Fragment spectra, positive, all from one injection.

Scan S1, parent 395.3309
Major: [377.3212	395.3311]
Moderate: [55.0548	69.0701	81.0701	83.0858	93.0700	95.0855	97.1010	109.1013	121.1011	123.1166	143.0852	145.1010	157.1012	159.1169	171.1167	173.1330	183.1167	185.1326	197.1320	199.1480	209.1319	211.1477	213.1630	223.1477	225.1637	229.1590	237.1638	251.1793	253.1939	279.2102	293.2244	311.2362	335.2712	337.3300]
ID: Ion formula C28H43O+; adduct and structure open. Elutes at 7.4 min.
Assigned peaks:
- 395.3311 C28H43O+ precursor
- 377.3212 C28H41+ loss of H2O
- 311.2362 C22H31O+ loss of C6H12
- 279.2102 C21H27+ loss of C7H16O
- 251.1793 C19H23+ loss of C9H20O
- 237.1638 C18H21+ loss of C10H22O
- 229.1590 C16H21O+ loss of C12H22
- 225.1637 C17H21+ loss of C11H22O
- 223.1477 C17H19+ loss of C11H24O
- 213.1630 C16H21+ loss of C12H22O
- 211.1477 C16H19+ loss of C12H24O
- 209.1319 C16H17+ loss of C12H26O
- 199.1480 C15H19+ loss of C13H24O
- 197.1320 C15H17+ loss of C13H26O
- 185.1326 C14H17+
- 183.1167 C14H15+
- 173.1330 C13H17+
- 171.1167 C13H15+
- 159.1169 C12H15+
- 157.1012 C12H13+
- 145.1010 C11H13+
- 143.0852 C11H11+
- 123.1166 C9H15+
- 121.1011 C9H13+
- 109.1013 C8H13+
- 97.1010 C7H13+
- 95.0855 C7H11+
- 93.0700 C7H9+
- 83.0858 C6H11+
- 81.0701 C6H9+
- 69.0701 C5H9+
- 55.0548 C4H7+

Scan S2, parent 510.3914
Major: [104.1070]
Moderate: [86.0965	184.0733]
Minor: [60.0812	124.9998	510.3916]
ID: C26H56NO6P, seen as [M+H]+: LPC O-18:0. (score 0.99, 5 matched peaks). Elutes at 7.1 min.
Assigned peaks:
- 510.3916 C26H57NO6P+ precursor
- 184.0733 C5H15NO4P+
- 124.9998 C2H6O4P+
- 104.1070 C5H14NO+
- 86.0965 C5H12N+
- 60.0812 C3H10N+

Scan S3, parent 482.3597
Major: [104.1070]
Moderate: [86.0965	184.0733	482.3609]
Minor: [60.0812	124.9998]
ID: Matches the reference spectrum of LPC O-16:0: C24H52NO6P, ion [M+H]+. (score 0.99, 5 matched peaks). Elutes at 7.2 min.
Assigned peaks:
- 482.3609 C24H53NO6P+ precursor
- 184.0733 C5H15NO4P+
- 124.9998 C2H6O4P+
- 104.1070 C5H14NO+
- 86.0965 C5H12N+
- 60.0812 C3H10N+

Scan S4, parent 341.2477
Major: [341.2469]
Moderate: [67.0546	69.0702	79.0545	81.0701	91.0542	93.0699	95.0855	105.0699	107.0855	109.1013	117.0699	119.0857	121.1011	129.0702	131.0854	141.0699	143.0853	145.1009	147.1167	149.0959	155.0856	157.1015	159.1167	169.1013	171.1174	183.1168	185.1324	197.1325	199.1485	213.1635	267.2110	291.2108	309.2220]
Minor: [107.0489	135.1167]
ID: Ion formula C23H33O2+; adduct and structure open. Elutes at 7.3 min.
Assigned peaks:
- 341.2469 C23H33O2+ precursor
- 309.2220 C22H29O+ loss of CH4O
- 291.2108 C22H27+ loss of CH6O2
- 267.2110 C20H27+ loss of C3H6O2
- 213.1635 C16H21+ loss of C7H12O2
- 199.1485 C15H19+ loss of C8H14O2
- 197.1325 C15H17+ loss of C8H16O2
- 185.1324 C14H17+ loss of C9H16O2
- 183.1168 C14H15+ loss of C9H18O2
- 171.1174 C13H15+ loss of C10H18O2
- 169.1013 C13H13+ loss of C10H20O2
- 159.1167 C12H15+ loss of C11H18O2
- 157.1015 C12H13+ loss of C11H20O2
- 155.0856 C12H11+ loss of C11H22O2
- 149.0959 C10H13O+ loss of C13H20O
- 147.1167 C11H15+ loss of C12H18O2
- 145.1009 C11H13+ loss of C12H20O2
- 143.0853 C11H11+ loss of C12H22O2
- 141.0699 C11H9+
- 135.1167 C10H15+
- 131.0854 C10H11+
- 129.0702 C10H9+
- 121.1011 C9H13+
- 119.0857 C9H11+
- 117.0699 C9H9+
- 109.1013 C8H13+
- 107.0855 C8H11+
- 107.0489 C7H7O+
- 105.0699 C8H9+
- 95.0855 C7H11+
- 93.0699 C7H9+
- 91.0542 C7H7+
- 81.0701 C6H9+
- 79.0545 C6H7+
- 69.0702 C5H9+
- 67.0546 C5H7+

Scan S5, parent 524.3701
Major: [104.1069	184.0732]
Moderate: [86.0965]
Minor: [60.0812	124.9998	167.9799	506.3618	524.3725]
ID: LPC 18:0, C26H54NO7P, [M+H]+; lysophosphatidylcholine by its class-specific fragments. Elutes at 7.2 min.
Assigned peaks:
- 524.3725 C26H55NO7P+ precursor
- 184.0732 C5H15NO4P+
- 124.9998 C2H6O4P+
- 104.1069 C5H14NO+
- 86.0965 C5H12N+

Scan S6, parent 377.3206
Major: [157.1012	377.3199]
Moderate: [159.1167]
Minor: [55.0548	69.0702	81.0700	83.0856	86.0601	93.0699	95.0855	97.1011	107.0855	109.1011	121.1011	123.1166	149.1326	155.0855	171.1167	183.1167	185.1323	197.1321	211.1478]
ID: Ion formula C28H41+; adduct and structure open. Class: Steroids and steroid derivatives. Elutes at 7.3 min.
Assigned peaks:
- 377.3199 C28H41+ precursor
- 211.1478 C16H19+ loss of C12H22
- 171.1167 C13H15+
- 159.1167 C12H15+
- 157.1012 C12H13+
- 155.0855 C12H11+
- 123.1166 C9H15+
- 109.1011 C8H13+
- 107.0855 C8H11+
- 97.1011 C7H13+
- 95.0855 C7H11+
- 83.0856 C6H11+
- 81.0700 C6H9+
- 69.0702 C5H9+

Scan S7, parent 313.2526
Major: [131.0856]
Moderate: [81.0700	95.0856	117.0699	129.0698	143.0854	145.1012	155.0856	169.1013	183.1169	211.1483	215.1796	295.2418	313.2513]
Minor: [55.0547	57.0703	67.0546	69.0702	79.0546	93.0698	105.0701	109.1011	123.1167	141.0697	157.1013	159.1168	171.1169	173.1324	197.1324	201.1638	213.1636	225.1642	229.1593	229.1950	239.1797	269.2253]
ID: Ion formula C22H33O+; adduct and structure open. Elutes at 6.9 min.
Assigned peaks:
- 313.2513 C22H33O+ precursor
- 295.2418 C22H31+ loss of H2O
- 239.1797 C18H23+ loss of C4H10O
- 229.1950 C17H25+ loss of C5H8O
- 229.1593 C16H21O+ loss of C6H12
- 225.1642 C17H21+ loss of C5H12O
- 215.1796 C16H23+ loss of C6H10O
- 213.1636 C16H21+ loss of C6H12O
- 211.1483 C16H19+ loss of C6H14O
- 201.1638 C15H21+ loss of C7H12O
- 197.1324 C15H17+ loss of C7H16O
- 183.1169 C14H15+ loss of C8H18O
- 173.1324 C13H17+ loss of C9H16O
- 171.1169 C13H15+ loss of C9H18O
- 169.1013 C13H13+ loss of C9H20O
- 159.1168 C12H15+ loss of C10H18O
- 157.1013 C12H13+ loss of C10H20O
- 155.0856 C12H11+ loss of C10H22O
- 145.1012 C11H13+ loss of C11H20O
- 143.0854 C11H11+ loss of C11H22O
- 141.0697 C11H9+ loss of C11H24O
- 131.0856 C10H11+ loss of C12H22O
- 129.0698 C10H9+ loss of C12H24O
- 123.1167 C9H15+ loss of C13H18O
- 117.0699 C9H9+ loss of C13H24O
- 109.1011 C8H13+
- 105.0701 C8H9+
- 95.0856 C7H11+
- 93.0698 C7H9+
- 81.0700 C6H9+
- 69.0702 C5H9+
- 67.0546 C5H7+
- 57.0703 C4H9+
- 55.0547 C4H7+

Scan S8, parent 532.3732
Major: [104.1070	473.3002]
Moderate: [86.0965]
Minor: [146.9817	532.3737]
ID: C26H56NO6P, seen as [M+Na]+: LPC O-18:0. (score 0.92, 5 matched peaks). Elutes at 7.1 min.
Assigned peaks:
- 532.3737 C26H56NNaO6P+ precursor
- 473.3002 C23H47NaO6P+ loss of C3H9N
- 146.9817 C2H5NaO4P+
- 104.1070 C5H14NO+
- 86.0965 C5H12N+

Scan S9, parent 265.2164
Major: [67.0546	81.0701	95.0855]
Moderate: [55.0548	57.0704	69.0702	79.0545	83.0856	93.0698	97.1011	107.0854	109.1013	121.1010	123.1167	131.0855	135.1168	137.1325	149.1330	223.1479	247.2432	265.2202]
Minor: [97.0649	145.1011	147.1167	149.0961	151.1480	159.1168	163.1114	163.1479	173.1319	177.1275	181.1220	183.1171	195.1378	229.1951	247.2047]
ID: Ion formula C17H29O2+; adduct and structure open. Elutes at 7.1 min.
Assigned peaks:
- 247.2047 C17H27O+ loss of H2O
- 229.1951 C17H25+ loss of 2 H2O
- 195.1378 C12H19O2+ loss of C5H10
- 181.1220 C11H17O2+ loss of C6H12
- 177.1275 C12H17O+ loss of C5H12O
- 163.1479 C12H19+ loss of C5H10O2
- 163.1114 C11H15O+ loss of C6H14O
- 151.1480 C11H19+ loss of C6H10O2
- 149.1330 C11H17+ loss of C6H12O2
- 149.0961 C10H13O+ loss of C7H16O
- 147.1167 C11H15+ loss of C6H14O2
- 145.1011 C11H13+ loss of C6H16O2
- 137.1325 C10H17+ loss of C7H12O2
- 135.1168 C10H15+ loss of C7H14O2
- 131.0855 C10H11+ loss of C7H18O2
- 123.1167 C9H15+ loss of C8H14O2
- 121.1010 C9H13+ loss of C8H16O2
- 109.1013 C8H13+ loss of C9H16O2
- 107.0854 C8H11+ loss of C9H18O2
- 97.1011 C7H13+ loss of C10H16O2
- 97.0649 C6H9O+ loss of C11H20O
- 95.0855 C7H11+ loss of C10H18O2
- 93.0698 C7H9+ loss of C10H20O2
- 83.0856 C6H11+ loss of C11H18O2
- 81.0701 C6H9+ loss of C11H20O2
- 79.0545 C6H7+ loss of C11H22O2
- 69.0702 C5H9+ loss of C12H20O2
- 67.0546 C5H7+ loss of C12H22O2
- 57.0704 C4H9+
- 55.0548 C4H7+

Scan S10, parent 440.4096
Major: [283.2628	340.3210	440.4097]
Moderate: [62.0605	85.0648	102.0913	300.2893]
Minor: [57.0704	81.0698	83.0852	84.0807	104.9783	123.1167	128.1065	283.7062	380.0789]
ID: C27H54NO3+; most likely C27H53NO3 as [M+H]+. No structure assigned. Elutes at 7.3 min.
Assigned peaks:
- 440.4097 C27H54NO3+ precursor
- 340.3210 C21H42NO2+ loss of C6H12O
- 300.2893 C18H38NO2+ loss of C9H16O
- 283.2628 C18H35O2+ loss of C9H19NO
- 128.1065 C7H14NO+
- 123.1167 C9H15+
- 102.0913 C5H12NO+
- 85.0648 C5H9O+
- 84.0807 C5H10N+
- 83.0852 C6H11+
- 81.0698 C6H9+
- 62.0605 C2H8NO+
- 57.0704 C4H9+
Ranked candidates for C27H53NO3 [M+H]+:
- CCCCCCCCCCCCCCCC(=O)OCCN1C(C)(C)CC(O)CC1(C)C (in silico): 0.20
- not listed: 0.80

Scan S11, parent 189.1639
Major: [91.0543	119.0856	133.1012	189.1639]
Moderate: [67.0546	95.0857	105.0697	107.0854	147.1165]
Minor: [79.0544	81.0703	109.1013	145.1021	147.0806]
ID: Ion formula C14H21+; adduct and structure open. Elutes at 7.0 min.
Assigned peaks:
- 189.1639 C14H21+ precursor
- 147.1165 C11H15+ loss of C3H6
- 145.1021 C11H13+ loss of C3H8
- 133.1012 C10H13+ loss of C4H8
- 119.0856 C9H11+ loss of C5H10
- 109.1013 C8H13+ loss of C6H8
- 107.0854 C8H11+ loss of C6H10
- 105.0697 C8H9+ loss of C6H12
- 95.0857 C7H11+ loss of C7H10
- 91.0543 C7H7+ loss of C7H14
- 81.0703 C6H9+ loss of C8H12
- 79.0544 C6H7+ loss of C8H14
- 67.0546 C5H7+ loss of C9H14

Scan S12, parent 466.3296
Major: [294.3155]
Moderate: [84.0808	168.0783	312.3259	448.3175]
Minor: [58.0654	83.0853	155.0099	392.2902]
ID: C23H49NO6P+; most likely C23H48NO6P as [M+H]+. No structure assigned. Elutes at 7.4 min.
Assigned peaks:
- 448.3175 C23H47NO5P+ loss of H2O
- 312.3259 C20H42NO+ loss of C3H7O5P
- 294.3155 C20H40N+ loss of C3H9O6P
- 168.0783 C5H15NO3P+
- 155.0099 C3H8O5P+
- 84.0808 C5H10N+

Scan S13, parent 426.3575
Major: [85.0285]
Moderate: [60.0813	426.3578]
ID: Ion formula C25H48NO4+; adduct and structure open. Class: Fatty Acyls. Elutes at 7.0 min.
Assigned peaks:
- 426.3578 C25H48NO4+ precursor
- 85.0285 C4H5O2+
- 60.0813 C3H10N+

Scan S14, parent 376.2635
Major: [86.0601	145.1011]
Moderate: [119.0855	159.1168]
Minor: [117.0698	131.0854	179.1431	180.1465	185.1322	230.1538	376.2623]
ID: Tentative composition C26H34NO+. Elutes at 7.4 min.
Assigned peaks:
- 376.2623 C26H34NO+ precursor
- 230.1538 C15H20NO+ loss of C11H14
- 185.1322 C14H17+ loss of C12H17NO
- 179.1431 C12H19O+ loss of C14H15N
- 159.1168 C12H15+
- 145.1011 C11H13+
- 119.0855 C9H11+
- 117.0698 C9H9+
- 86.0601 C4H8NO+

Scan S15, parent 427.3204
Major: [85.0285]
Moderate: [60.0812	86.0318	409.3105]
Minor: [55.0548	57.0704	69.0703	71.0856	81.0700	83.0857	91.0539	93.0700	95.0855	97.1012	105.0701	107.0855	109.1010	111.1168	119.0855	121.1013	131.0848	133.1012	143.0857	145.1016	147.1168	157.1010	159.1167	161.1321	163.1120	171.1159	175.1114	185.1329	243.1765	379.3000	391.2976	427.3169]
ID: Tentative composition C28H43O3+. Elutes at 7.1 min.
Assigned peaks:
- 427.3169 C28H43O3+ precursor
- 409.3105 C28H41O2+ loss of H2O
- 185.1329 C14H17+
- 163.1120 C11H15O+
- 161.1321 C12H17+
- 159.1167 C12H15+
- 157.1010 C12H13+
- 147.1168 C11H15+
- 145.1016 C11H13+
- 143.0857 C11H11+
- 133.1012 C10H13+
- 131.0848 C10H11+
- 121.1013 C9H13+
- 119.0855 C9H11+
- 111.1168 C8H15+
- 109.1010 C8H13+
- 107.0855 C8H11+
- 105.0701 C8H9+
- 97.1012 C7H13+
- 95.0855 C7H11+
- 93.0700 C7H9+
- 85.0285 C4H5O2+
- 83.0857 C6H11+
- 81.0700 C6H9+
- 69.0703 C5H9+
- 55.0548 C4H7+

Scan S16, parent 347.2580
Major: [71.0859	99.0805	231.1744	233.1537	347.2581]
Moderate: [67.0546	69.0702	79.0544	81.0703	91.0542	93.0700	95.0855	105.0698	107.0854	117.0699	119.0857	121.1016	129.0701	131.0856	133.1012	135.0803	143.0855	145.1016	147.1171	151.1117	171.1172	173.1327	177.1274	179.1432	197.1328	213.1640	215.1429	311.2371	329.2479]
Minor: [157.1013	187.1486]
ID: Ion formula C22H35O3+; adduct and structure open. Elutes at 7.1 min.
Assigned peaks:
- 347.2581 C22H35O3+ precursor
- 329.2479 C22H33O2+ loss of H2O
- 311.2371 C22H31O+ loss of 2 H2O
- 233.1537 C15H21O2+ loss of C7H14O
- 231.1744 C16H23O+ loss of C6H12O2
- 215.1429 C15H19O+ loss of C7H16O2
- 213.1640 C16H21+ loss of C6H14O3
- 187.1486 C14H19+ loss of C8H16O3
- 179.1432 C12H19O+ loss of C10H16O2
- 177.1274 C12H17O+ loss of C10H18O2
- 173.1327 C13H17+ loss of C9H18O3
- 171.1172 C13H15+ loss of C9H20O3
- 157.1013 C12H13+ loss of C10H22O3
- 151.1117 C10H15O+ loss of C12H20O2
- 147.1171 C11H15+
- 145.1016 C11H13+
- 143.0855 C11H11+
- 135.0803 C9H11O+
- 133.1012 C10H13+
- 131.0856 C10H11+
- 129.0701 C10H9+
- 121.1016 C9H13+
- 119.0857 C9H11+
- 117.0699 C9H9+
- 107.0854 C8H11+
- 105.0698 C8H9+
- 99.0805 C6H11O+
- 95.0855 C7H11+
- 93.0700 C7H9+
- 91.0542 C7H7+
- 81.0703 C6H9+
- 79.0544 C6H7+
- 71.0859 C5H11+
- 69.0702 C5H9+
- 67.0546 C5H7+

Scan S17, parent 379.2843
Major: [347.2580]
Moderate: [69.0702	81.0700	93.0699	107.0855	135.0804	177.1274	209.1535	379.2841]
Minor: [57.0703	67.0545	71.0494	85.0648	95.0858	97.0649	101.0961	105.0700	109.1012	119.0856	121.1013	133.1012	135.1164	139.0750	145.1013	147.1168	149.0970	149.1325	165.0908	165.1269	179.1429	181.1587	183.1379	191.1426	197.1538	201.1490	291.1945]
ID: Ion formula C23H39O4+; adduct and structure open. Elutes at 7.4 min.
Assigned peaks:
- 379.2841 C23H39O4+ precursor
- 347.2580 C22H35O3+ loss of CH4O
- 291.1945 C18H27O3+ loss of C5H12O
- 209.1535 C13H21O2+ loss of C10H18O2
- 191.1426 C13H19O+ loss of C10H20O3
- 181.1587 C12H21O+ loss of C11H18O3
- 179.1429 C12H19O+
- 177.1274 C12H17O+
- 165.1269 C11H17O+
- 165.0908 C10H13O2+
- 149.1325 C11H17+
- 147.1168 C11H15+
- 139.0750 C8H11O2+
- 135.1164 C10H15+
- 135.0804 C9H11O+
- 133.1012 C10H13+
- 121.1013 C9H13+
- 119.0856 C9H11+
- 107.0855 C8H11+
- 105.0700 C8H9+
- 101.0961 C6H13O+
- 95.0858 C7H11+
- 93.0699 C7H9+
- 85.0648 C5H9O+
- 81.0700 C6H9+
- 69.0702 C5H9+
- 67.0545 C5H7+
- 57.0703 C4H9+

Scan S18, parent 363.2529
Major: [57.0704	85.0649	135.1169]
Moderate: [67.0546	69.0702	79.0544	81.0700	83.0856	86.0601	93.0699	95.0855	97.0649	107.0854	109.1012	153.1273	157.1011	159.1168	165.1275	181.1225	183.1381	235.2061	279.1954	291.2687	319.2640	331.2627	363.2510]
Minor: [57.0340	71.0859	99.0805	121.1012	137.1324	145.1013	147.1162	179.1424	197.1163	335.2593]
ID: Ion formula C22H35O4+; adduct and structure open. Elutes at 7.1 min.
Assigned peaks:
- 363.2510 C22H35O4+ precursor
- 335.2593 C21H35O3+ loss of CO
- 319.2640 C21H35O2+ loss of CO2
- 291.2687 C20H35O+ loss of C2O3
- 279.1954 C17H27O3+ loss of C5H8O
- 235.2061 C16H27O+ loss of C6H8O3
- 197.1163 C11H17O3+ loss of C11H18O
- 183.1381 C11H19O2+ loss of C11H16O2
- 181.1225 C11H17O2+ loss of C11H18O2
- 179.1424 C12H19O+ loss of C10H16O3
- 165.1275 C11H17O+ loss of C11H18O3
- 159.1168 C12H15+
- 157.1011 C12H13+
- 153.1273 C10H17O+
- 147.1162 C11H15+
- 145.1013 C11H13+
- 137.1324 C10H17+
- 135.1169 C10H15+
- 121.1012 C9H13+
- 109.1012 C8H13+
- 107.0854 C8H11+
- 99.0805 C6H11O+
- 97.0649 C6H9O+
- 95.0855 C7H11+
- 93.0699 C7H9+
- 85.0649 C5H9O+
- 83.0856 C6H11+
- 81.0700 C6H9+
- 79.0544 C6H7+
- 71.0859 C5H11+
- 69.0702 C5H9+
- 67.0546 C5H7+
- 57.0704 C4H9+
- 57.0340 C3H5O+

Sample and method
Source given for the study: environmental samples
MS platform: Q Exactive
Sample: method: C18 reversed-phase, positive mode, Q Exactive DDA
Study: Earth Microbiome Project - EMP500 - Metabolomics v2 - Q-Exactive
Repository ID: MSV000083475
